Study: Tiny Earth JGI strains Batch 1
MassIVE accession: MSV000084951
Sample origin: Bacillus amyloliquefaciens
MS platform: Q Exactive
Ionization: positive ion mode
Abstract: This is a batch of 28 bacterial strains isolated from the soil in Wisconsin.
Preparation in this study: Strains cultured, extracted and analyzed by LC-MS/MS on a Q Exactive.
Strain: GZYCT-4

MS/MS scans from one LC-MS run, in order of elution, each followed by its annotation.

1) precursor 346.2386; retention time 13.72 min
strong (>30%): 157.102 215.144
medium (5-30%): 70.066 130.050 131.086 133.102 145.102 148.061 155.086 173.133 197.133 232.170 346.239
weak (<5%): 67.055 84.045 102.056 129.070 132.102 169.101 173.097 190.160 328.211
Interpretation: Ion formula C21H32NO3+; adduct and structure open.
Annotated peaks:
m/z 346.239 C21H32NO3+ (precursor)
m/z 232.170 C15H22NO+ (C6H10O2 lost)
m/z 215.144 C15H19O+ (C6H13NO2 lost)
m/z 197.133 C15H17+ (C6H15NO3 lost)
m/z 173.133 C13H17+ (C8H15NO3 lost)
m/z 157.102 C12H13+ (C9H19NO3 lost)
m/z 155.086 C12H11+ (C9H21NO3 lost)
m/z 145.102 C11H13+
m/z 133.102 C10H13+
m/z 131.086 C10H11+
m/z 130.050 C5H8NO3+
m/z 70.066 C4H8N+

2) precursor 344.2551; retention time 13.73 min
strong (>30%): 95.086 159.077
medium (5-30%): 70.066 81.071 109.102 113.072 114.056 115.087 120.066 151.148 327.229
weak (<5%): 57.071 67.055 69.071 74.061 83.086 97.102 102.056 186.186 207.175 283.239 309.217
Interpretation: Ion C17H34N3O4+, likely [M+H]+ of C17H33N3O4; structure open. Likely class: Carboxylic acids and derivatives.
Chance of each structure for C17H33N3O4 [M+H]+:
5-(carbamoylamino)-2-(undecanoylamino)pentanoic acid, CCCCCCCCCCC(=O)NC(CCCNC(N)=O)C(=O)O (in silico): 8%
other: 92%
Annotated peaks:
m/z 327.229 C17H31N2O4+ (NH3 lost)
m/z 159.077 C6H11N2O3+ (C11H23NO lost)
m/z 151.148 C11H19+ (C6H15N3O4 lost)
m/z 120.066 C4H10NO3+
m/z 115.087 C5H11N2O+
m/z 114.056 C5H8NO2+
m/z 113.072 C5H9N2O+
m/z 109.102 C8H13+
m/z 102.056 C4H8NO2+
m/z 95.086 C7H11+
m/z 83.086 C6H11+
m/z 81.071 C6H9+
m/z 70.066 C4H8N+

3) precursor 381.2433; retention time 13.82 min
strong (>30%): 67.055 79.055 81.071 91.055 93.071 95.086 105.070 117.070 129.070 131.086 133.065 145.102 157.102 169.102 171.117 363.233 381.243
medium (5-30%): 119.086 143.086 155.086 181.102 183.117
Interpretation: Ion formula C25H33O3+; adduct and structure open.
Annotated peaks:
m/z 381.243 C25H33O3+ (precursor)
m/z 363.233 C25H31O2+ (H2O lost)
m/z 183.117 C14H15+ (C11H18O3 lost)
m/z 181.102 C14H13+
m/z 171.117 C13H15+
m/z 169.102 C13H13+
m/z 157.102 C12H13+
m/z 155.086 C12H11+
m/z 145.102 C11H13+
m/z 143.086 C11H11+
m/z 133.065 C9H9O+
m/z 131.086 C10H11+
m/z 129.070 C10H9+
m/z 119.086 C9H11+
m/z 117.070 C9H9+
m/z 105.070 C8H9+
m/z 95.086 C7H11+
m/z 93.071 C7H9+
m/z 91.055 C7H7+
m/z 81.071 C6H9+
m/z 79.055 C6H7+
m/z 67.055 C5H7+

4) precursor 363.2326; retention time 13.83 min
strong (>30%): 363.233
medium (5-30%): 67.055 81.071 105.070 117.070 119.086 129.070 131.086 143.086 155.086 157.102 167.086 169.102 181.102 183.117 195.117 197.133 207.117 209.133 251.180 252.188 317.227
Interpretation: Ion formula C25H31O2+; adduct and structure open. Co-elutes with 3, which gives this ion as a fragment: possibly formed in the source.
Annotated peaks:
m/z 363.233 C25H31O2+ (precursor)
m/z 317.227 C24H29+ (CH2O2 lost)
m/z 252.188 C19H24+•
m/z 251.180 C19H23+ (C6H8O2 lost)
m/z 209.133 C16H17+ (C9H14O2 lost)
m/z 207.117 C16H15+ (C9H16O2 lost)
m/z 197.133 C15H17+ (C10H14O2 lost)
m/z 195.117 C15H15+ (C10H16O2 lost)
m/z 183.117 C14H15+ (C11H16O2 lost)
m/z 181.102 C14H13+ (C11H18O2 lost)
m/z 169.102 C13H13+ (C12H18O2 lost)
m/z 167.086 C13H11+ (C12H20O2 lost)
m/z 157.102 C12H13+
m/z 155.086 C12H11+
m/z 143.086 C11H11+
m/z 131.086 C10H11+
m/z 129.070 C10H9+
m/z 119.086 C9H11+
m/z 117.070 C9H9+
m/z 105.070 C8H9+
m/z 81.071 C6H9+
m/z 67.055 C5H7+

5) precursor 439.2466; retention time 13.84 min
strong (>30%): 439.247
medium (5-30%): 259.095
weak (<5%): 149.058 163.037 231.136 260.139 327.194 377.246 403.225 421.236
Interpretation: Ion C25H36NaO5+, likely [M+Na]+ of C25H36O5; structure open.
Chance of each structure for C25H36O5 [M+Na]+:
Macrolactin M, CCC1CCCC=CC=CC(O)CC(O)CC=CC=CC(O)CC=CC=CC(=O)O1: 50%
other: 50%
Annotated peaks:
m/z 439.247 C25H36NaO5+ (precursor)
m/z 421.236 C25H34NaO4+ (H2O lost)
m/z 377.246 C24H34NaO2+ (CH2O3 lost)
m/z 327.194 C19H28NaO3+ (C6H8O2 lost)
m/z 259.095 C13H16NaO4+ (C12H20O lost)
m/z 231.136 C13H20NaO2+
m/z 163.037 C7H8NaO3+
m/z 149.058 C7H10NaO2+

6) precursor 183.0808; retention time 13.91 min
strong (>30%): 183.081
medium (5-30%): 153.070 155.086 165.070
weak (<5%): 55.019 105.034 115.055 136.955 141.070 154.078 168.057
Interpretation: Ion C13H11O+, likely [M+H]+ of C13H10O; structure open.
Annotated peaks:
m/z 183.081 C13H11O+ (precursor)
m/z 165.070 C13H9+ (H2O lost)
m/z 155.086 C12H11+ (CO lost)
m/z 153.070 C12H9+ (CH2O lost)
m/z 141.070 C11H9+ (C2H2O lost)
m/z 55.019 C3H3O+ (C10H8 lost)

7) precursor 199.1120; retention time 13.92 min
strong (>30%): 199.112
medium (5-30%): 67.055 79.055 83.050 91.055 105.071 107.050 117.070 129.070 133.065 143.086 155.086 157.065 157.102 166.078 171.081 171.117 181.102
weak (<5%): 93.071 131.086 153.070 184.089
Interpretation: Ion formula C14H15O+; adduct and structure open.
Annotated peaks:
m/z 199.112 C14H15O+ (precursor)
m/z 184.089 C13H12O+•
m/z 181.102 C14H13+ (H2O lost)
m/z 171.117 C13H15+ (CO lost)
m/z 171.081 C12H11O+ (C2H4 lost)
m/z 166.078 C13H10+•
m/z 157.102 C12H13+ (C2H2O lost)
m/z 157.065 C11H9O+ (C3H6 lost)
m/z 155.086 C12H11+ (C2H4O lost)
m/z 153.070 C12H9+ (C2H6O lost)
m/z 143.086 C11H11+ (C3H4O lost)
m/z 133.065 C9H9O+ (C5H6 lost)
m/z 131.086 C10H11+ (C4H4O lost)
m/z 129.070 C10H9+ (C4H6O lost)
m/z 117.070 C9H9+ (C5H6O lost)
m/z 107.050 C7H7O+ (C7H8 lost)
m/z 105.071 C8H9+ (C6H6O lost)
m/z 93.071 C7H9+ (C7H6O lost)
m/z 91.055 C7H7+ (C7H8O lost)
m/z 83.050 C5H7O+ (C9H8 lost)
m/z 79.055 C6H7+ (C8H8O lost)
m/z 67.055 C5H7+ (C9H8O lost)

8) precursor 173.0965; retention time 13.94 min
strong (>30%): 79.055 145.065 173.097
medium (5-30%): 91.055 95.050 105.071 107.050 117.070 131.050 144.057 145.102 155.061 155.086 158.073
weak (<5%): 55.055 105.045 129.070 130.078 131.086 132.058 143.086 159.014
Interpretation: Ion formula C12H13O+; adduct and structure open.
Annotated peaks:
m/z 173.097 C12H13O+ (precursor)
m/z 158.073 C11H10O+•
m/z 155.086 C12H11+ (H2O lost)
m/z 145.102 C11H13+ (CO lost)
m/z 145.065 C10H9O+ (C2H4 lost)
m/z 144.057 C10H8O+•
m/z 143.086 C11H11+ (CH2O lost)
m/z 131.086 C10H11+ (C2H2O lost)
m/z 131.050 C9H7O+ (C3H6 lost)
m/z 130.078 C10H10+•
m/z 129.070 C10H9+ (C2H4O lost)
m/z 117.070 C9H9+ (C3H4O lost)
m/z 107.050 C7H7O+ (C5H6 lost)
m/z 105.071 C8H9+ (C4H4O lost)
m/z 95.050 C6H7O+ (C6H6 lost)
m/z 91.055 C7H7+ (C5H6O lost)
m/z 79.055 C6H7+ (C6H6O lost)
m/z 55.055 C4H7+ (C8H6O lost)

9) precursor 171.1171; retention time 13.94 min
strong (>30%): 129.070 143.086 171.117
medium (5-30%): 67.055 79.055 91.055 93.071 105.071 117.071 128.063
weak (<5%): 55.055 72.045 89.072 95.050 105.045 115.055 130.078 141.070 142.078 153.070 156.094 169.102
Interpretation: Ion formula C13H15+; adduct and structure open. May be an in-source fragment of 7.
Annotated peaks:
m/z 171.117 C13H15+ (precursor)
m/z 156.094 C12H12+•
m/z 143.086 C11H11+ (C2H4 lost)
m/z 129.070 C10H9+ (C3H6 lost)
m/z 128.063 C10H8+•
m/z 117.071 C9H9+ (C4H6 lost)
m/z 115.055 C9H7+ (C4H8 lost)
m/z 105.071 C8H9+ (C5H6 lost)
m/z 93.071 C7H9+ (C6H6 lost)
m/z 91.055 C7H7+ (C6H8 lost)
m/z 79.055 C6H7+ (C7H8 lost)
m/z 67.055 C5H7+ (C8H8 lost)
m/z 55.055 C4H7+ (C9H8 lost)

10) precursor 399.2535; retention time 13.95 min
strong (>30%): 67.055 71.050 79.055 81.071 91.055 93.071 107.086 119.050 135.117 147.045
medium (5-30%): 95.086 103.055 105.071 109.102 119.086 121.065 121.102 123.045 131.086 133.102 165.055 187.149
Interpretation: Ion formula C25H35O4+; adduct and structure open.
Annotated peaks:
m/z 187.149 C14H19+
m/z 165.055 C9H9O3+
m/z 147.045 C9H7O2+
m/z 135.117 C10H15+
m/z 133.102 C10H13+
m/z 131.086 C10H11+
m/z 123.045 C7H7O2+
m/z 121.102 C9H13+
m/z 121.065 C8H9O+
m/z 119.086 C9H11+
m/z 119.050 C8H7O+
m/z 109.102 C8H13+
m/z 107.086 C8H11+
m/z 105.071 C8H9+
m/z 103.055 C8H7+
m/z 95.086 C7H11+
m/z 93.071 C7H9+
m/z 91.055 C7H7+
m/z 81.071 C6H9+
m/z 79.055 C6H7+
m/z 71.050 C4H7O+
m/z 67.055 C5H7+

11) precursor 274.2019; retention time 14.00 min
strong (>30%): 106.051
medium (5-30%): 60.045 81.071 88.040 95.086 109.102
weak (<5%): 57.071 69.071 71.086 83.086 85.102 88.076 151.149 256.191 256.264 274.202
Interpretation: [M+H]+, C14H27NO4, CCCCCCCCCCC(=O)NC(CO)C(=O)O, Ser-C11:0 [level 2] Chain, branch and double-bond positions are not determined.
Annotated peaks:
m/z 274.202 C14H28NO4+ (precursor)
m/z 256.191 C14H26NO3+ (H2O lost)
m/z 151.149 C11H19+ (C3H9NO4 lost)
m/z 109.102 C8H13+ (C6H15NO4 lost)
m/z 106.051 C3H8NO3+ (C11H20O lost)
m/z 95.086 C7H11+ (C7H17NO4 lost)
m/z 88.076 C4H10NO+ (C10H18O3 lost)
m/z 88.040 C3H6NO2+ (C11H22O2 lost)
m/z 85.102 C6H13+ (C8H15NO4 lost)
m/z 83.086 C6H11+ (C8H17NO4 lost)
m/z 81.071 C6H9+ (C8H19NO4 lost)
m/z 71.086 C5H11+
m/z 69.071 C5H9+
m/z 60.045 C2H6NO+
m/z 57.071 C4H9+

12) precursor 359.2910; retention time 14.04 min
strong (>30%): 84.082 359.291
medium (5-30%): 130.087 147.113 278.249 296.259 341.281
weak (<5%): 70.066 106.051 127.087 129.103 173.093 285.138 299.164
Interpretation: Ion C19H39N2O4+, likely [M+H]+ of C19H38N2O4; structure open. Likely class: Carboxylic acids and derivatives.
Chance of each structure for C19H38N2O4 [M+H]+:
CCCCCCCCCCC(O)CC(=O)NC(CCCCN)C(=O)O (in silico): 12%
other: 88%
Annotated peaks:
m/z 359.291 C19H39N2O4+ (precursor)
m/z 341.281 C19H37N2O3+ (H2O lost)
m/z 296.259 C18H34NO2+ (CH5NO2 lost)
m/z 278.249 C18H32NO+ (CH7NO3 lost)
m/z 147.113 C6H15N2O2+
m/z 130.087 C6H12NO2+
m/z 84.082 C5H10N+

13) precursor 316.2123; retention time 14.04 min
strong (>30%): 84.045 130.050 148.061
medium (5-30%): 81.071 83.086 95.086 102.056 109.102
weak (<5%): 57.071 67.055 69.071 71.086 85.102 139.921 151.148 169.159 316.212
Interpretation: Putatively Glu-C11:0 (C16H29NO5, [M+H]+): CCCCCCCCCCC(=O)NC(CCC(=O)O)C(=O)O Chain isomers are possible.
Annotated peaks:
m/z 316.212 C16H30NO5+ (precursor)
m/z 169.159 C11H21O+ (C5H9NO4 lost)
m/z 151.148 C11H19+ (C5H11NO5 lost)
m/z 148.061 C5H10NO4+ (C11H20O lost)
m/z 130.050 C5H8NO3+ (C11H22O2 lost)
m/z 109.102 C8H13+
m/z 102.056 C4H8NO2+
m/z 95.086 C7H11+
m/z 85.102 C6H13+
m/z 84.045 C4H6NO+
m/z 83.086 C6H11+
m/z 81.071 C6H9+
m/z 71.086 C5H11+
m/z 69.071 C5H9+
m/z 67.055 C5H7+
m/z 57.071 C4H9+

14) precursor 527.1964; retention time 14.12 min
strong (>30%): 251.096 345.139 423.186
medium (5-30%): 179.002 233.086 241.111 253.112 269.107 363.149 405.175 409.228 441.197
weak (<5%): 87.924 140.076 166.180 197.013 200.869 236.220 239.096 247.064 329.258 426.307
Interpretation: Not annotated.

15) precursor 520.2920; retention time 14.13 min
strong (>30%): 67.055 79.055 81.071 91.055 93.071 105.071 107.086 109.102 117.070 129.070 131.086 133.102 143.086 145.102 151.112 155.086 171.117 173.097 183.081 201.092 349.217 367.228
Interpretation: Ion C28H42NO8+, likely [M+NH4]+ of C28H38O8; structure open.
Chance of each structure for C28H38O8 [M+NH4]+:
7-O-succinyl macrolactin A, CC1CCCC=CC=CC(O)CC(O)CC=CC=CC(OC(=O)CCC(=O)O)CC=CC=CC(=O)O1: 41%
other: 59%
Annotated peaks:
m/z 367.228 C24H31O3+ (C4H11NO5 lost)
m/z 201.092 C13H13O2+
m/z 183.081 C13H11O+
m/z 173.097 C12H13O+
m/z 171.117 C13H15+
m/z 155.086 C12H11+
m/z 151.112 C10H15O+
m/z 145.102 C11H13+
m/z 143.086 C11H11+
m/z 133.102 C10H13+
m/z 131.086 C10H11+
m/z 129.070 C10H9+
m/z 117.070 C9H9+
m/z 109.102 C8H13+
m/z 107.086 C8H11+
m/z 105.071 C8H9+
m/z 93.071 C7H9+
m/z 91.055 C7H7+
m/z 81.071 C6H9+
m/z 79.055 C6H7+
m/z 67.055 C5H7+

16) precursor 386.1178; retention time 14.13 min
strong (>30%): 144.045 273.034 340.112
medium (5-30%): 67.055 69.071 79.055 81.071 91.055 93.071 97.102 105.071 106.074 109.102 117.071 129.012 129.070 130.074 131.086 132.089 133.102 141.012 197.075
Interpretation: Ion C19H20N3O4S+, likely [M+H]+ of C19H19N3O4S; structure open.
Chance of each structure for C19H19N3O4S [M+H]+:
CC(C)CC(NC(=O)c1csc(C(=O)c2c[nH]c3ccccc23)n1)C(=O)O (in silico): 8%
CCC(C)C(NC(=O)c1csc(C(=O)c2c[nH]c3ccccc23)n1)C(=O)O (in silico): 4%
other: 88%
Annotated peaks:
m/z 340.112 C18H18N3O2S+ (CH2O2 lost)
m/z 273.034 C13H9N2O3S+ (C6H11NO lost)
m/z 197.075 C9H13N2OS+ (C10H7NO3 lost)
m/z 144.045 C9H6NO+
m/z 141.012 C5H5N2OS+
m/z 133.102 C10H13+
m/z 131.086 C10H11+
m/z 129.070 C10H9+
m/z 129.012 C4H5N2OS+
m/z 117.071 C9H9+
m/z 109.102 C8H13+
m/z 105.071 C8H9+
m/z 97.102 C7H13+
m/z 93.071 C7H9+
m/z 91.055 C7H7+
m/z 81.071 C6H9+
m/z 79.055 C6H7+
m/z 69.071 C5H9+
m/z 67.055 C5H7+

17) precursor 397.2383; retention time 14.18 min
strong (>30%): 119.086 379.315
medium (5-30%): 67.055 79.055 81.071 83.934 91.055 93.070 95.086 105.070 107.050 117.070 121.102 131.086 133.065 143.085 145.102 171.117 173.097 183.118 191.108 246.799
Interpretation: Ion formula C25H33O4+; adduct and structure open.
Annotated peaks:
m/z 191.108 C12H15O2+
m/z 183.118 C14H15+
m/z 173.097 C12H13O+
m/z 171.117 C13H15+
m/z 145.102 C11H13+
m/z 143.085 C11H11+
m/z 133.065 C9H9O+
m/z 131.086 C10H11+
m/z 121.102 C9H13+
m/z 119.086 C9H11+
m/z 117.070 C9H9+
m/z 107.050 C7H7O+
m/z 105.070 C8H9+
m/z 95.086 C7H11+
m/z 93.070 C7H9+
m/z 91.055 C7H7+
m/z 81.071 C6H9+
m/z 79.055 C6H7+
m/z 67.055 C5H7+

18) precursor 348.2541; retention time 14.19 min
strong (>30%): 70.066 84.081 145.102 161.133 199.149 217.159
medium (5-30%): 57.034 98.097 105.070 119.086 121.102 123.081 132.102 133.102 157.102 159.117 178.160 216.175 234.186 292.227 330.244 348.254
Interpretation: Ion formula C21H34NO3+; adduct and structure open.
Annotated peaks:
m/z 348.254 C21H34NO3+ (precursor)
m/z 330.244 C21H32NO2+ (H2O lost)
m/z 292.227 C18H30NO2+ (C3H4O lost)
m/z 234.186 C15H24NO+ (C6H10O2 lost)
m/z 217.159 C15H21O+ (C6H13NO2 lost)
m/z 216.175 C15H22N+ (C6H12O3 lost)
m/z 199.149 C15H19+ (C6H15NO3 lost)
m/z 178.160 C12H20N+ (C9H14O3 lost)
m/z 161.133 C12H17+ (C9H17NO3 lost)
m/z 159.117 C12H15+ (C9H19NO3 lost)
m/z 157.102 C12H13+ (C9H21NO3 lost)
m/z 145.102 C11H13+
m/z 133.102 C10H13+
m/z 132.102 C6H14NO2+
m/z 123.081 C8H11O+
m/z 121.102 C9H13+
m/z 119.086 C9H11+
m/z 105.070 C8H9+
m/z 98.097 C6H12N+
m/z 84.081 C5H10N+
m/z 70.066 C4H8N+
m/z 57.034 C3H5O+

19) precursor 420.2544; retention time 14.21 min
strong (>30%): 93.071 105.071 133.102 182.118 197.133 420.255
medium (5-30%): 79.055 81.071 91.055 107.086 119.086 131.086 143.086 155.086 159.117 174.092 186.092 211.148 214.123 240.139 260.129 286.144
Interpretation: Ion formula C27H34NO3+; adduct and structure open.
Annotated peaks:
m/z 420.255 C27H34NO3+ (precursor)
m/z 286.144 C17H20NO3+ (C10H14 lost)
m/z 260.129 C15H18NO3+ (C12H16 lost)
m/z 240.139 C16H18NO+ (C11H16O2 lost)
m/z 214.123 C14H16NO+
m/z 211.148 C16H19+
m/z 197.133 C15H17+
m/z 186.092 C12H12NO+
m/z 182.118 C10H16NO2+
m/z 174.092 C11H12NO+
m/z 159.117 C12H15+
m/z 155.086 C12H11+
m/z 143.086 C11H11+
m/z 133.102 C10H13+
m/z 131.086 C10H11+
m/z 119.086 C9H11+
m/z 107.086 C8H11+
m/z 105.071 C8H9+
m/z 93.071 C7H9+
m/z 91.055 C7H7+
m/z 81.071 C6H9+
m/z 79.055 C6H7+

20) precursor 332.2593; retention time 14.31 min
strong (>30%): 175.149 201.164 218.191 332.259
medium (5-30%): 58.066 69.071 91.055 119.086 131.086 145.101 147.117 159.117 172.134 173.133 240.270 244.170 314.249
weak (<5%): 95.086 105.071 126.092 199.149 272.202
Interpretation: Ion formula C21H34NO2+; adduct and structure open.
Annotated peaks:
m/z 332.259 C21H34NO2+ (precursor)
m/z 314.249 C21H32NO+ (H2O lost)
m/z 244.170 C16H22NO+ (C5H12O lost)
m/z 218.191 C15H24N+ (C6H10O2 lost)
m/z 201.164 C15H21+ (C6H13NO2 lost)
m/z 175.149 C13H19+ (C8H15NO2 lost)
m/z 173.133 C13H17+ (C8H17NO2 lost)
m/z 172.134 C9H18NO2+ (C12H16 lost)
m/z 159.117 C12H15+ (C9H19NO2 lost)
m/z 147.117 C11H15+ (C10H19NO2 lost)
m/z 145.101 C11H13+ (C10H21NO2 lost)
m/z 131.086 C10H11+
m/z 119.086 C9H11+
m/z 91.055 C7H7+
m/z 69.071 C5H9+
m/z 58.066 C3H8N+
